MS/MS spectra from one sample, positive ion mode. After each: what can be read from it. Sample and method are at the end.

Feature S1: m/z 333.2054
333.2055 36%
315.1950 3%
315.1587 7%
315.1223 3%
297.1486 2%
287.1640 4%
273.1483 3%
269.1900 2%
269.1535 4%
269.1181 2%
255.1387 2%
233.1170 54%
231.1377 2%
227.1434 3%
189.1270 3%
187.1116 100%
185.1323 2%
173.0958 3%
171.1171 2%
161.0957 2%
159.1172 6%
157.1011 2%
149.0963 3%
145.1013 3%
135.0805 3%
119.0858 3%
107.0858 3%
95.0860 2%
Assigned ions: 287.1640 C18H23O3+, 233.1170 C14H17O3+, 187.1116 C13H15O+, 159.1172 C12H15+. Composition C20H29O4+; not identified further. Elutes at 6.1 min.

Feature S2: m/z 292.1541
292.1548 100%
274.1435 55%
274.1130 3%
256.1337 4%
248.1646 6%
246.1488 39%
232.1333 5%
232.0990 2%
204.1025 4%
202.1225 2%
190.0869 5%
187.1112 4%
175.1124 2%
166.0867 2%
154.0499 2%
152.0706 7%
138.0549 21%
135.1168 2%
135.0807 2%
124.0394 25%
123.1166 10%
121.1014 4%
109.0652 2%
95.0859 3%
Ion C16H22NO4+, likely [M+H]+ of C16H21NO4; structure open. Elutes at 5.5 min.

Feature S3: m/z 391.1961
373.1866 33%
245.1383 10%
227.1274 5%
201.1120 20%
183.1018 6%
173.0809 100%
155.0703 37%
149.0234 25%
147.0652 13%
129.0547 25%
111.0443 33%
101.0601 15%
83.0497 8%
Assigned ions: 173.0809 C8H13O4+, 155.0703 C8H11O3+, 111.0443 C6H7O2+. Composition C18H31O9+; not identified further. Elutes at 6.5 min.

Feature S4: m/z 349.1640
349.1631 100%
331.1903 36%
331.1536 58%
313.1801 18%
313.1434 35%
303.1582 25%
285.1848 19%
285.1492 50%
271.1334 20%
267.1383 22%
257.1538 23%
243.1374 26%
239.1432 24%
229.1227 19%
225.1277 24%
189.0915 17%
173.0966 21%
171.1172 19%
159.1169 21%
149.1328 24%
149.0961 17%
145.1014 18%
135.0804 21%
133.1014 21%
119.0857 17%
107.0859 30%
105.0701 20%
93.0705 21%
Composition C19H25O6+; not identified further. Elutes at 6.0 min.

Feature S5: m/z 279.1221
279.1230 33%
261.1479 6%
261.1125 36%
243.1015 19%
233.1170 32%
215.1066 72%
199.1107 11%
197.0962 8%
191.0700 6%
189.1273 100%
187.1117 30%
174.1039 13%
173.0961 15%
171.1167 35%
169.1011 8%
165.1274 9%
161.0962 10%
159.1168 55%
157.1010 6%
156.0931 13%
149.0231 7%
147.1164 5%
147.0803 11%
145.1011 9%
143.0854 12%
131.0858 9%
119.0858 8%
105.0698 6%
Main product ions: 215.1066 C14H15O2+, 189.1273 C13H17O+, 159.1168 C12H15+. Level 3: related to the [M+H]+ ion of a known compound, CC1C(=O)OC2C1CCC1(C)C(=O)C(=O)C(O)C(C)C21, with -H2 (-2.0157 Da). Formula C15H18O5, [M+H]+. Suggests two fewer hydrogens (one more ring or double bond). The scaffold is a hypothesis. Elutes at 6.5 min.

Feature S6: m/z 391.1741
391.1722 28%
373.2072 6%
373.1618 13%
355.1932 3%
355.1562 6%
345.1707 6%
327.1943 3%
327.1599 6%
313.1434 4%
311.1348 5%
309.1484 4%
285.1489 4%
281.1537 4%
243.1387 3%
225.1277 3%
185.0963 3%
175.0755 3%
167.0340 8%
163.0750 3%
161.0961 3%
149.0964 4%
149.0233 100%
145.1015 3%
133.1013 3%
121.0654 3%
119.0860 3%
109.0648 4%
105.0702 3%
Ion C21H27O7+, likely [M+H]+ of C21H26O7; structure open. Elutes at 6.0 min.

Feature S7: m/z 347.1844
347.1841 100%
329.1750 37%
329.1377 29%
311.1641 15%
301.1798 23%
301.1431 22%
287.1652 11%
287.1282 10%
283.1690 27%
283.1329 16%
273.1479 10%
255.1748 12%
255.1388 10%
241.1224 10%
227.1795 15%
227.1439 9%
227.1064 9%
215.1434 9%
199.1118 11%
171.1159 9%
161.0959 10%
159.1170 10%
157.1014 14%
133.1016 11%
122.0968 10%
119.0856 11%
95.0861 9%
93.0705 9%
Main product ions: 329.1750 C20H25O4+, 283.1690 C19H23O2+. Composition C20H27O5+; not identified further. Elutes at 6.3 min.

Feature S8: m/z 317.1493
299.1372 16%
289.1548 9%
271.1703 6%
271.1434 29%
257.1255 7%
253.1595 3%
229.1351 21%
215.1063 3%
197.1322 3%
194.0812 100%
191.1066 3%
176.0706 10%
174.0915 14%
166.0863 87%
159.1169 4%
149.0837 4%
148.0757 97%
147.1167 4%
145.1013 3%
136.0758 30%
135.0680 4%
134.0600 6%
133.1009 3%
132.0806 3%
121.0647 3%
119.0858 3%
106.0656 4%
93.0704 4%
Peaks explained: 194.0812 C10H12NO3+, 166.0863 C9H12NO2+, 148.0757 C9H10NO+. Composition C17H21N2O4+; not identified further. Elutes at 5.7 min.

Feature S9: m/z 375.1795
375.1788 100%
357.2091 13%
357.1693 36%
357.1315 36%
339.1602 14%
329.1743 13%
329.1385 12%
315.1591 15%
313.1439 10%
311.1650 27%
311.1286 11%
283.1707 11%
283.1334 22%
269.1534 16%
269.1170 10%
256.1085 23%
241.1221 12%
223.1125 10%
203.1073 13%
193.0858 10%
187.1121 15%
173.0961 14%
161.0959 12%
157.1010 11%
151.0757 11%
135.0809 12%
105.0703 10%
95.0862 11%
Composition C21H27O6+; not identified further. Elutes at 5.7 min.

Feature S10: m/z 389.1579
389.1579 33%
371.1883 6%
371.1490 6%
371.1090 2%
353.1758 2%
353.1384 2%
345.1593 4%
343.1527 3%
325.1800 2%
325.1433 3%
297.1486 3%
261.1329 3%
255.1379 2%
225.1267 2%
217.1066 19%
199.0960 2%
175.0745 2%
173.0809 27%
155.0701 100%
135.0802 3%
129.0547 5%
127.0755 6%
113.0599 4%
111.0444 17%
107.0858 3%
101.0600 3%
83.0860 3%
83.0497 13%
Assigned ions: 217.1066 C10H17O5+, 173.0809 C8H13O4+, 155.0701 C8H11O3+. Composition C21H25O7+; not identified further. Elutes at 5.6 min.

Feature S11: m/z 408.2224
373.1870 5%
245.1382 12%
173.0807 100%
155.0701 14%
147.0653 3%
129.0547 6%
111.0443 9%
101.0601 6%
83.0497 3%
Ion C18H34NO9+, likely [M+NH4]+ of C18H30O9; structure open. Elutes at 6.3 min.

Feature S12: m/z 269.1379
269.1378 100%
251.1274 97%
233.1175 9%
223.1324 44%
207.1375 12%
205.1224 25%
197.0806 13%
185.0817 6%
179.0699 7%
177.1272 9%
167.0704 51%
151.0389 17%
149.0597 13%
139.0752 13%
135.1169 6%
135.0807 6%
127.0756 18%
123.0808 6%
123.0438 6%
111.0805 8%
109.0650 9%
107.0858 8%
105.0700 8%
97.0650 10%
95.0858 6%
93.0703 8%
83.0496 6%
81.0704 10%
Ion C14H21O5+, likely [M+H]+ of C14H20O5; structure open. Elutes at 6.1 min.

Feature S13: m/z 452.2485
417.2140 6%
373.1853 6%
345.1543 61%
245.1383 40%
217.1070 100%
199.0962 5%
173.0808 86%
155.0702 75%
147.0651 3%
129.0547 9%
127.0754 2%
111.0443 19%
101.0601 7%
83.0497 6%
Main product ions: 217.1070 C10H17O5+, 173.0808 C8H13O4+, 155.0702 C8H11O3+. Ion C20H38NO10+, likely [M+NH4]+ of C20H34O10; structure open. Likely class: Carboxylic acids and derivatives. Elutes at 6.4 min.

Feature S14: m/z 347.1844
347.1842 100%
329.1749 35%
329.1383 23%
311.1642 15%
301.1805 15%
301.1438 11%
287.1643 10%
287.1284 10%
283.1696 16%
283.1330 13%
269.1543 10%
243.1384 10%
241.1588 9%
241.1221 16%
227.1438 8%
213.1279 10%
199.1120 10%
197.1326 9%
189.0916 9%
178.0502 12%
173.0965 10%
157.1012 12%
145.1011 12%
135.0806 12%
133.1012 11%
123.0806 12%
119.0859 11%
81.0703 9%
Composition C20H27O5+; not identified further. Elutes at 6.2 min.

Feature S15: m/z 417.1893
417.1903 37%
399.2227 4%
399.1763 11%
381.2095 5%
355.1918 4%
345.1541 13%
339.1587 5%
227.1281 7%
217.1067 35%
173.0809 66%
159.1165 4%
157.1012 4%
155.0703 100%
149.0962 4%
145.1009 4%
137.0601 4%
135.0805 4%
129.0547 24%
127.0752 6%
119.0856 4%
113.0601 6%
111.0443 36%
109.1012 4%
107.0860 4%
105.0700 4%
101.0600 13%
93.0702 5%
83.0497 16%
Fragment formulas: 217.1067 C10H17O5+, 173.0809 C8H13O4+, 155.0703 C8H11O3+, 129.0547 C6H9O3+, 111.0443 C6H7O2+, 83.0497 C5H7O+. Composition C23H29O7+; not identified further. Elutes at 6.6 min.

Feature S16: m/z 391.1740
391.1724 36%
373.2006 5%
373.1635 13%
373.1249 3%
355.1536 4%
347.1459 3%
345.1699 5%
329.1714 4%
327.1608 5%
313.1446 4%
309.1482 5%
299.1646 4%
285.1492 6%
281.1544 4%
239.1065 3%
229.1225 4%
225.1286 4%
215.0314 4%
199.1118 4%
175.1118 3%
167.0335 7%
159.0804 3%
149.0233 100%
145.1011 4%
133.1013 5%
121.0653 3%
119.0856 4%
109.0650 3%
Ion C21H27O7+, likely [M+H]+ of C21H26O7; structure open. Elutes at 5.6 min.
Possible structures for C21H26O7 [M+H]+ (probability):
  Salvinorin B, COC(=O)C1CC(O)C(=O)C2C1(C)CCC1C(=O)OC(c3ccoc3)CC12C (0.24)
  C=C1CC23CC1(O)CCC2C12C=COC(O1)C(C)(C(=O)OC)C2C3C(=O)OC (0.10)
  CCOC(=O)C1CC(O)CC2C1C1CC3(OC(c4ccoc4)CC23C)C(=O)O1 (0.06)
  not listed (0.60)

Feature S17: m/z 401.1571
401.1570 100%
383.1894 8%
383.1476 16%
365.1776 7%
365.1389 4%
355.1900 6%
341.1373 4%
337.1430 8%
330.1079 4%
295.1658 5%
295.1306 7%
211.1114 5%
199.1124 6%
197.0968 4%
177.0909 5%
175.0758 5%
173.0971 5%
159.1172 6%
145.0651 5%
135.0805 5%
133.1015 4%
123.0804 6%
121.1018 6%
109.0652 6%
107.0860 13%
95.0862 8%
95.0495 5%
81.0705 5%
Composition C20H26NaO7+; not identified further. Elutes at 6.3 min.

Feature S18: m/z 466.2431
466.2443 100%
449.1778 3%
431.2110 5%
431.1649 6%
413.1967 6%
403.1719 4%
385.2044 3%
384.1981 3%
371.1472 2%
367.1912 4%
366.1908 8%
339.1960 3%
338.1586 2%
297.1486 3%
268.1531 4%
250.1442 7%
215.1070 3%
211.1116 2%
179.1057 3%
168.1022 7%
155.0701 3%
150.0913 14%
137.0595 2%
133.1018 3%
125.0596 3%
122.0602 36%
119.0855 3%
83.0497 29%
Fragments: 150.0913 C9H12NO+, 122.0602 C7H8NO+, 83.0497 C5H7O+. Composition C24H36NO8+; not identified further. Elutes at 6.4 min.

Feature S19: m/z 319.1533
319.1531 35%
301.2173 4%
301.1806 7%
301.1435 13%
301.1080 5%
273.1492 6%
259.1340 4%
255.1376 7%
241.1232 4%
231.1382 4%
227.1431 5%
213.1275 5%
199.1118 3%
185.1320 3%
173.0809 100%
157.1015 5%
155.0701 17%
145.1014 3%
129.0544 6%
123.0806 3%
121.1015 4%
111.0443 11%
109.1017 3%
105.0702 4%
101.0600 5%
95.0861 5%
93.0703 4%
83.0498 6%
Best ion formula, uncertain: C18H23O5+. Elutes at 6.3 min.

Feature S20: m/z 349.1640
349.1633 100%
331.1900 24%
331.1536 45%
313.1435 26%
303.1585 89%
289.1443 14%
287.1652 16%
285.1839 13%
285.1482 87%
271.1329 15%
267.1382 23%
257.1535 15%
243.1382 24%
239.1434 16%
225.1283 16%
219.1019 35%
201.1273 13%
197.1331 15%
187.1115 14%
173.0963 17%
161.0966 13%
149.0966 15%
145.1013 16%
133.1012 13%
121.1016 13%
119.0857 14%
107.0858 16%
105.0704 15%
Peaks explained: 331.1536 C19H23O5+, 313.1435 C19H21O4+, 303.1585 C18H23O4+, 285.1482 C18H21O3+, 243.1382 C16H19O2+, 219.1019 C13H15O3+. Ion C19H25O6+, likely [M+H]+ of C19H24O6; structure open. Elutes at 5.6 min.

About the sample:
Source given for the study: environmental samples
Instrument: Q Exactive
Study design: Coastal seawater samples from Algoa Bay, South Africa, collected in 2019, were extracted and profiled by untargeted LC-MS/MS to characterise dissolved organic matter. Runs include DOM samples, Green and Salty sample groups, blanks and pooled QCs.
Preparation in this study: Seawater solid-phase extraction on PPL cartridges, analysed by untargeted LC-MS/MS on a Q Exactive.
Extract: PPL solid-phase extraction
Material: coastal sea water DOM
Title: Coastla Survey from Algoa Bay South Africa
